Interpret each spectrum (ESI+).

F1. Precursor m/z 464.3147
292.301 Th, 100 = C20H38N+; 310.312 Th, 36 = C20H40NO+; 293.306 Th, 15; 155.010 Th, 11; 464.312 Th, 9 = precursor;
390.277 Th, 9 = C20H41NO4P+ (loss of C3H6O2); 311.317 Th, 6; 446.305 Th, 6 = C23H45NO5P+ (loss of H2O); 98.985 Th, 3; 391.287 Th, 3;
97.102 Th, 2; 136.932 Th, 2
ID: C23H47NO6P+; most likely C23H46NO6P as [M+H]+. No structure assigned. Class: Glycerophospholipids. It comes off at 6.9 min.
Candidates for C23H46NO6P [M+H]+, with the chance of each: CCCCCC=CCC=CCCCCCCCCNCCOP(=O)(O)OCC(O)CO (in silico): 0.14 | other: 0.86

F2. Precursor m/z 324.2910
264.270 Th, 100 = C18H34N+ (loss of C2H4O2); 265.273 Th, 16; 252.269 Th, 13 = C17H34N+ (loss of C3H4O2); 96.081 Th, 6 = C6H10N+; 82.066 Th, 5 = C5H8N+;
95.085 Th, 3; 79.055 Th, 2; 282.284 Th, 2
ID: Composition C20H38NO2+; not identified further. It comes off at 7.1 min.

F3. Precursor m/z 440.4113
340.324 Th, 100 = C21H42NO2+; 283.264 Th, 69 = C18H35O2+; 440.412 Th, 45 = precursor; 284.267 Th, 22; 341.325 Th, 15;
300.292 Th, 14 = C18H38NO2+; 102.093 Th, 13; 123.119 Th, 11; 128.107 Th, 7 = C7H14NO+; 165.090 Th, 5;
285.274 Th, 5
ID: C27H54NO3+; most likely C27H53NO3 as [M+H]+. No structure assigned. It comes off at 7.1 min.
Candidates for C27H53NO3 [M+H]+, with the chance of each: CCCCCCCCCCCCCCCC(=O)OCCN1C(C)(C)CC(O)CC1(C)C (in silico): 0.21 | other: 0.79

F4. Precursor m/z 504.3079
461.265 Th, 100 = C21H43NaO7P+ (loss of C2H5N); 341.307 Th, 31 = C21H41O3+; 367.322 Th, 22; 462.271 Th, 15; 342.313 Th, 11;
195.003 Th, 11 = C3H9NaO6P+; 120.966 Th, 10; 443.252 Th, 9; 104.107 Th, 9; 504.308 Th, 8 = precursor;
478.326 Th, 6; 264.271 Th, 6; 339.291 Th, 6; 463.266 Th, 5; 184.074 Th, 5;
343.193 Th, 5; 123.117 Th, 5; 381.296 Th, 4; 164.012 Th, 4 = C4H7NO4P+; 293.283 Th, 3
ID: [M+Na]+ of C23H48NO7P. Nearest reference: LPE 18:0; the fit is partial. It comes off at 7.2 min.

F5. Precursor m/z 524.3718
184.074 Th, 100 = C5H15NO4P+; 104.108 Th, 24 = C5H14NO+; 524.371 Th, 16 = precursor; 125.001 Th, 5 = C2H6O4P+; 185.077 Th, 5;
506.361 Th, 5 = C26H53NO6P+ (loss of H2O); 341.305 Th, 4 = C21H41O3+; 86.098 Th, 4; 258.111 Th, 3
ID: Fragments are those of a lysophosphatidylcholine. Mass fits LPC 18:0, C26H54NO7P, as [M+H]+. The spectrum gives chain length, not branching or attachment site. It comes off at 7.3 min.

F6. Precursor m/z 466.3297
294.316 Th, 100 = C20H40N+; 295.320 Th, 26; 312.327 Th, 25 = C20H42NO+; 466.329 Th, 8 = precursor; 313.330 Th, 6;
392.293 Th, 6 = C20H43NO4P+ (loss of C3H6O2); 155.011 Th, 5 = C3H8O5P+; 448.319 Th, 5 = C23H47NO5P+ (loss of H2O); 296.322 Th, 2; 84.081 Th, 2;
98.985 Th, 2
ID: C23H49NO6P+; most likely C23H48NO6P as [M+H]+. No structure assigned. It comes off at 7.3 min.
Candidates for C23H48NO6P [M+H]+, with the chance of each: CCCCCCCCC=CCCCCCCCCNCCOP(=O)(O)OCC(O)CO (in silico): 0.09 | other: 0.91

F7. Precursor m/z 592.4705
104.108 Th, 100 = C5H14NO+; 592.471 Th, 94 = precursor; 184.074 Th, 59 = C5H15NO4P+; 125.000 Th, 10 = C2H6O4P+; 105.111 Th, 8;
86.097 Th, 7 = C5H12N+; 185.075 Th, 4; 166.065 Th, 3
ID: Lipid LPC O-24:1 (C32H66NO6P, [M+H]+), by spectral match. The chain is known only by its carbons and double bonds. It comes off at 7.4 min.

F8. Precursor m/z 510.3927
104.108 Th, 100 = C5H14NO+; 184.074 Th, 76 = C5H15NO4P+; 510.392 Th, 51 = precursor; 125.000 Th, 24 = C2H6O4P+; 86.097 Th, 12 = C5H12N+;
105.111 Th, 6; 185.076 Th, 6; 166.063 Th, 4; 508.376 Th, 2
ID: C26H56NO6P, seen as [M+H]+: LPC O-18:0. Branching and the place of the chain on the backbone are not determined. It comes off at 7.6 min.

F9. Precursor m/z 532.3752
473.301 Th, 100 = C23H47NaO6P+ (loss of C3H9N); 474.305 Th, 31; 104.108 Th, 20 = C5H14NO+; 532.374 Th, 18 = precursor; 86.099 Th, 5;
146.983 Th, 5 = C2H5NaO4P+; 475.308 Th, 4; 429.276 Th, 3 = C21H43NaO5P+; 184.076 Th, 3; 471.280 Th, 3
ID: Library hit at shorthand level: LPC O-18:0 | C26H56NO6P | [M+Na]+. It comes off at 7.6 min.

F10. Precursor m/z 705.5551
564.536 Th, 100 = C36H70NO3+; 184.074 Th, 93 = C5H15NO4P+; 565.539 Th, 43; 339.290 Th, 33 = C21H39O3+; 566.542 Th, 8;
340.293 Th, 8; 185.078 Th, 6; 364.262 Th, 5 = C18H39NO4P+; 322.311 Th, 4; 298.312 Th, 4;
267.234 Th, 3; 279.268 Th, 3; 266.284 Th, 3; 125.000 Th, 2; 280.300 Th, 2;
95.087 Th, 2
ID: Composition C38H78N2O7P+; not identified further. It comes off at 7.8 min.

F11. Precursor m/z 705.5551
564.536 Th, 100 = C36H70NO3+; 565.539 Th, 43; 184.074 Th, 18 = C5H15NO4P+; 339.290 Th, 12 = C21H39O3+; 566.543 Th, 9;
267.233 Th, 4; 298.312 Th, 3; 340.295 Th, 3; 322.311 Th, 3; 340.320 Th, 3;
280.301 Th, 3; 546.525 Th, 2
ID: Composition C38H78N2O7P+; not identified further. It comes off at 7.9 min.

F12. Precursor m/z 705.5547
564.535 Th, 100 = C36H70NO3+; 565.539 Th, 43; 184.074 Th, 15 = C5H15NO4P+; 339.290 Th, 10 = C21H39O3+; 566.543 Th, 9;
298.311 Th, 4; 267.234 Th, 3; 322.312 Th, 3; 340.320 Th, 3; 280.301 Th, 3;
340.296 Th, 2; 546.525 Th, 2
ID: Composition C38H78N2O7P+; not identified further. It comes off at 7.9 min.

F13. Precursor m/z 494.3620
322.348 Th, 100 = C22H44N+; 340.360 Th, 23 = C22H46NO+; 323.351 Th, 18; 494.358 Th, 16 = precursor; 155.009 Th, 11;
420.325 Th, 8 = C22H47NO4P+ (loss of C3H6O2); 341.365 Th, 5; 476.356 Th, 3; 142.026 Th, 3; 184.077 Th, 3;
277.217 Th, 2; 324.355 Th, 2
ID: Lipid LPE O-20:1 (C25H52NO6P, [M+H]+), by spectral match. It comes off at 8.0 min.

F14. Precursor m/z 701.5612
184.074 Th, 100 = C5H15NO4P+; 564.536 Th, 89 = C36H70NO3+; 565.539 Th, 22; 339.290 Th, 14 = C21H39O3+; 185.077 Th, 5;
298.312 Th, 3; 340.295 Th, 3; 267.233 Th, 2; 364.262 Th, 2; 322.312 Th, 2;
340.320 Th, 2
ID: Level 3: SM 34:2;O2 | C39H77N2O6P | [M+H]+. It comes off at 8.0 min.

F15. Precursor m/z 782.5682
184.074 Th, 100; 782.568 Th, 18 = precursor; 146.982 Th, 11 = C2H5NaO4P+; 723.492 Th, 7; 599.502 Th, 7 = C37H68NaO4+;
185.078 Th, 6; 577.518 Th, 4 = C35H70NaO4+; 724.500 Th, 3; 600.510 Th, 3; 86.097 Th, 2
ID: Composition C42H82NNaO8P+; not identified further. It comes off at 8.1 min.

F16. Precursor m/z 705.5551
564.536 Th, 100 = C36H70NO3+; 566.551 Th, 86 = C36H72NO3+; 565.539 Th, 43; 184.074 Th, 38 = C5H15NO4P+; 567.554 Th, 29;
339.291 Th, 12 = C21H39O3+; 340.322 Th, 11 = C21H42NO2+; 185.077 Th, 6; 322.311 Th, 6 = C21H40NO+; 298.311 Th, 5 = C19H40NO+;
548.541 Th, 4 = C36H70NO2+; 568.559 Th, 4; 280.301 Th, 3; 267.233 Th, 3; 341.325 Th, 3;
546.528 Th, 2
ID: Composition C38H78N2O7P+; not identified further. It comes off at 8.1 min.

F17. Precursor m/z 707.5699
566.551 Th, 100 = C36H72NO3+; 564.536 Th, 100 = C36H70NO3+; 567.555 Th, 42; 565.539 Th, 38; 340.322 Th, 14 = C21H42NO2+;
568.559 Th, 8; 322.312 Th, 7 = C21H40NO+; 298.311 Th, 5 = C19H40NO+; 184.074 Th, 5 = C5H15NO4P+; 548.541 Th, 5 = C36H70NO2+;
280.301 Th, 4; 341.326 Th, 3; 267.233 Th, 3; 546.527 Th, 2
ID: Lipid PE-Cer 36:0;O3 (C38H79N2O7P, [M+H]+); chains and positions are not fixed. It comes off at 8.2 min.

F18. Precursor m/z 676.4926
535.473 Th, 100 = C34H63O4+; 536.477 Th, 44; 184.074 Th, 42 = C5H15NO4P+; 537.482 Th, 6; 237.223 Th, 5 = C16H29O+;
225.223 Th, 4 = C15H29O+; 109.103 Th, 4 = C8H13+; 280.266 Th, 4; 95.086 Th, 3; 311.260 Th, 3;
521.459 Th, 3; 83.087 Th, 3; 135.118 Th, 2; 137.133 Th, 2
ID: Composition C36H71NO8P+; not identified further. Class: Glycerophospholipids. It comes off at 8.2 min.

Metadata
Source: Homo sapiens
Instrument: maXis
Time: time point 3
Material: saliva
Extract: methanol
Study: SEED - Saliva Metabolomics
